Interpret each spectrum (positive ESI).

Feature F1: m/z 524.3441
productMz = 116.0704; rel = 11; ion = C5H10NO2+
productMz = 169.1332; rel = 100; ion = C9H17N2O+
productMz = 170.1350; rel = 7
productMz = 185.1647; rel = 29; ion = C10H21N2O+
productMz = 197.1284; rel = 72; ion = C10H17N2O2+
productMz = 198.1321; rel = 9
productMz = 211.1444; rel = 9; ion = C11H19N2O2+
productMz = 213.1595; rel = 33; ion = C11H21N2O2+
productMz = 214.1624; rel = 4
productMz = 215.1390; rel = 8; ion = C10H19N2O3+
productMz = 310.2121; rel = 18; ion = C16H28N3O3+
productMz = 312.1907; rel = 20; ion = C15H26N3O4+
Annotation: Ion C26H46N5O6+, likely [M+H]+ of C26H45N5O6; structure open. Likely class: Polypeptides. (p = 1.00). Elutes at 3.4 min.
Ranked candidates for C26H45N5O6 [M+H]+: CC(C)CC(NC(=O)C(N)C(C)C)C(=O)N1CCCC1C(=O)NC(C(=O)N1CCCC1C(=O)O)C(C)C (0.45); CCC(C)C(NC(=O)C(N)C(C)C)C(=O)N1CCCC1C(=O)NC(C(=O)N1CCCC1C(=O)O)C(C)C (in silico) (0.05); not listed (0.50)

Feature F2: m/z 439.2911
productMz = 116.0706; rel = 10; ion = C5H10NO2+
productMz = 183.1489; rel = 100; ion = C10H19N2O+
productMz = 184.1520; rel = 11
productMz = 211.1440; rel = 87; ion = C11H19N2O2+
productMz = 212.1471; rel = 10
productMz = 229.1548; rel = 9; ion = C11H21N2O3+
productMz = 324.2280; rel = 9; ion = C17H30N3O3+
productMz = 326.2065; rel = 6; ion = C16H28N3O4+
productMz = 439.2905; rel = 5; ion = C22H39N4O5+ precursor
Annotation: Ion C22H39N4O5+, likely [M+H]+ of C22H38N4O5; structure open. Likely class: Polypeptides. (p = 0.98). Elutes at 3.4 min.
Ranked candidates for C22H38N4O5 [M+H]+: CC(C)CC(N)C(=O)N1CCCC1C(=O)NC(CC(C)C)C(=O)N1CCCC1C(=O)O (in silico) (0.07); CCC(C)C(N)C(=O)N1CCCC1C(=O)NC(CC(C)C)C(=O)N1CCCC1C(=O)O (in silico) (0.04); CCC(C)C(NC(=O)C1CCCN1C(=O)C(N)CC(C)C)C(=O)N1CCCC1C(=O)O (in silico) (0.03); not listed (0.86)

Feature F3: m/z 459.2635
productMz = 104.0529; rel = 25; ion = C4H10NS+
productMz = 169.1333; rel = 100; ion = C9H17N2O+
productMz = 170.1362; rel = 9
productMz = 181.0966; rel = 15; ion = C9H13N2O2+
productMz = 197.1283; rel = 57; ion = C10H17N2O2+
productMz = 198.1314; rel = 6
productMz = 201.1053; rel = 29; ion = C9H17N2OS+
productMz = 229.1000; rel = 24
productMz = 231.1705; rel = 21; ion = C11H23N2O3+
productMz = 280.1656; rel = 9; ion = C14H22N3O3+
productMz = 328.1685; rel = 38; ion = C15H26N3O3S+
productMz = 328.2226; rel = 37; ion = C16H30N3O4+
productMz = 329.1721; rel = 6
productMz = 329.2272; rel = 6
productMz = 364.2210; rel = 4
productMz = 459.2625; rel = 11; ion = C21H39N4O5S+ precursor
Annotation: Ion C21H39N4O5S+, likely [M+H]+ of C21H38N4O5S; structure open. Likely class: Carboxylic acids and derivatives. (p = 0.99). Elutes at 3.4 min.
Ranked candidates for C21H38N4O5S [M+H]+: CSCCC(N)C(=O)N1CCCC1C(=O)NC(C(=O)NC(CC(C)C)C(=O)O)C(C)C (in silico) (0.14); CCC(C)C(NC(=O)C(NC(=O)C1CCCN1C(=O)C(N)CCSC)C(C)C)C(=O)O (in silico) (0.09); not listed (0.77)

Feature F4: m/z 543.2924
productMz = 116.0707; rel = 8; ion = C5H10NO2+
productMz = 159.0916; rel = 19; ion = C10H11N2+
productMz = 180.1127; rel = 42; ion = C9H14N3O+
productMz = 181.0969; rel = 46; ion = C9H13N2O2+
productMz = 183.1482; rel = 16
productMz = 188.0702; rel = 62; ion = C11H10NO2+
productMz = 189.0735; rel = 9
productMz = 197.1285; rel = 7; ion = C10H17N2O2+
productMz = 205.0977; rel = 45; ion = C11H13N2O2+
productMz = 208.1079; rel = 100; ion = C10H14N3O2+
productMz = 209.0927; rel = 34; ion = C10H13N2O3+
productMz = 211.1436; rel = 12; ion = C11H19N2O2+
productMz = 276.1700; rel = 9; ion = C15H22N3O2+
productMz = 318.1811; rel = 29; ion = C17H24N3O3+
productMz = 321.1929; rel = 7; ion = C16H25N4O3+
productMz = 322.1758; rel = 17; ion = C16H24N3O4+
productMz = 328.1684; rel = 8
productMz = 339.2021; rel = 36; ion = C16H27N4O4+
productMz = 340.2053; rel = 6
productMz = 525.2811; rel = 61; ion = C27H37N6O5+ (loss of H2O)
productMz = 526.2847; rel = 19
productMz = 543.2944; rel = 7; ion = C27H39N6O6+ precursor
Annotation: Ion C27H39N6O6+, likely [M+H]+ of C27H38N6O6; structure open. (p = 0.99). Elutes at 3.5 min.
Ranked candidates for C27H38N6O6 [M+H]+: CC(C)CC(NC(=O)C1CCCN1C(=O)C(N)CCC(N)=O)C(=O)NC(Cc1c[nH]c2ccccc12)C(=O)O (in silico) (0.15); not listed (0.85)

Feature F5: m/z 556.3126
productMz = 116.0694; rel = 4
productMz = 120.0812; rel = 4; ion = C8H10N+
productMz = 169.1336; rel = 20; ion = C9H17N2O+
productMz = 197.1286; rel = 25; ion = C10H17N2O2+
productMz = 213.1229; rel = 100; ion = C10H17N2O3+
productMz = 214.1261; rel = 11
productMz = 217.1327; rel = 9; ion = C13H17N2O+
productMz = 245.1282; rel = 9; ion = C14H17N2O2+
productMz = 326.1859; rel = 8; ion = C19H24N3O2+
productMz = 328.2253; rel = 5
productMz = 556.3127; rel = 10; ion = C29H42N5O6+ precursor
Annotation: Ion C29H42N5O6+, likely [M+H]+ of C29H41N5O6; structure open. Likely class: Polypeptides. (p = 0.98). Elutes at 3.6 min.
Ranked candidates for C29H41N5O6 [M+H]+: CC(C)C(N)C(=O)N1CCCC1C(=O)NC(Cc1ccccc1)C(=O)N1CCCC1C(=O)N1CCCC1C(=O)O (in silico) (0.21); not listed (0.79)

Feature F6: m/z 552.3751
productMz = 183.1488; rel = 33; ion = C10H19N2O+
productMz = 211.1438; rel = 48; ion = C11H19N2O2+
productMz = 212.1478; rel = 6
productMz = 229.1546; rel = 100; ion = C11H21N2O3+
productMz = 230.1582; rel = 12
productMz = 306.2172; rel = 4; ion = C17H28N3O2+
productMz = 324.2278; rel = 9; ion = C17H30N3O3+
productMz = 342.2385; rel = 5; ion = C17H32N3O4+
productMz = 552.3747; rel = 12; ion = C28H50N5O6+ precursor
Annotation: Ion C28H50N5O6+, likely [M+H]+ of C28H49N5O6; structure open. Likely class: Carboxylic acids and derivatives. (p = 0.98). Elutes at 4.0 min.
Ranked candidates for C28H49N5O6 [M+H]+: CC(C)CC(N)C(=O)N1CCCC1C(=O)NC(CC(C)C)C(=O)N1CCCC1C(=O)NC(CC(C)C)C(=O)O (0.33); CCC(C)C(N)C(=O)N1CCCC1C(=O)NC(C(=O)N1CCCC1C(=O)NC(C(=O)O)C(C)CC)C(C)CC (in silico) (0.10); not listed (0.57)

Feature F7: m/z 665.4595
productMz = 183.1490; rel = 69; ion = C10H19N2O+
productMz = 184.1533; rel = 5
productMz = 211.1442; rel = 100; ion = C11H19N2O2+
productMz = 212.1460; rel = 10
productMz = 245.1864; rel = 15; ion = C12H25N2O3+
productMz = 306.2199; rel = 6; ion = C22H28N+
productMz = 324.2306; rel = 13
productMz = 342.2385; rel = 76; ion = C17H32N3O4+
productMz = 343.2429; rel = 13
productMz = 421.2798; rel = 11; ion = C22H37N4O4+
productMz = 455.3190; rel = 5; ion = C18H43N6O7+
productMz = 552.3806; rel = 6; ion = C33H50N3O4+
productMz = 665.4598; rel = 30; ion = C34H61N6O7+ precursor
Annotation: Ion C34H61N6O7+, likely [M+H]+ of C34H60N6O7; structure open. (p = 0.98). Elutes at 4.5 min.

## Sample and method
Sample origin: Homo sapiens
Instrument: maXis
Sample metadata: clinical group: healthy; material: breast milk; extract: methanol-water (4:1); method: positive ESI, C18 RP-UPLC, maXis Impact, 10 uL injection
Tags: breast milk, GNPS, SEED CMI
